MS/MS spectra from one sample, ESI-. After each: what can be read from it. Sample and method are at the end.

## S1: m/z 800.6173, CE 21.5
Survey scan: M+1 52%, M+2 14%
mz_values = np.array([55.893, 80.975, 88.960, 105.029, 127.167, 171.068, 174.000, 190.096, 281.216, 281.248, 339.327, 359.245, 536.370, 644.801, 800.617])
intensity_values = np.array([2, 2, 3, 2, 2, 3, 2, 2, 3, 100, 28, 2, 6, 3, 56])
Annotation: C45H87NO8P-; most likely C45H88NO8P as [M-H]-. No structure assigned. Class: Glycerophospholipids. Estimated probability 0.99. RT 21.8 min.
Peaks: 281.248: C18H33O2- | 339.327: C22H43O2- | 536.370: C27H55NO7P- | 800.617: precursor

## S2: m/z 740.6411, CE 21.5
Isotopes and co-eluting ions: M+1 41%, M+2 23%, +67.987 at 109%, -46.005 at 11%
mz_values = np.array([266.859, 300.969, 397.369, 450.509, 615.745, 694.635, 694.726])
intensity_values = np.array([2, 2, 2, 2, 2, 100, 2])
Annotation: Ion formula C44H86NO7-; adduct and structure open. Class: Sphingolipids. Estimated probability 0.99. RT 21.8 min.
Peaks: 694.635: C43H84NO5- (CH2O2 lost)

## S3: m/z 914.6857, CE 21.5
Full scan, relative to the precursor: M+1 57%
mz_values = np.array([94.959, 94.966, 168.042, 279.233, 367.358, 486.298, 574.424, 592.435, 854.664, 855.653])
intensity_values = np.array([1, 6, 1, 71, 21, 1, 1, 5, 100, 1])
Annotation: Fragments are those of a phosphatidylcholine. Mass fits PC 18:2_24:0, C50H96NO8P, as [M+HCOO]-. RT 22.0 min.
Peaks: 279.233: C18H31O2- | 367.358: C24H47O2- | 592.435: C31H63NO7P- | 854.664: C49H93NO8P- (C2H4O2 lost)

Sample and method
Organism: Solanum lycopersicum
Instrument: Thermo Q Exactive Plus Orbitrap
Method: C30 reversed phase, negative mode
Extract: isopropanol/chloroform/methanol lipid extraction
Material: roots
Strain: Moneymaker
Treatment: hypoxia (48 h waterlogging)
Sample: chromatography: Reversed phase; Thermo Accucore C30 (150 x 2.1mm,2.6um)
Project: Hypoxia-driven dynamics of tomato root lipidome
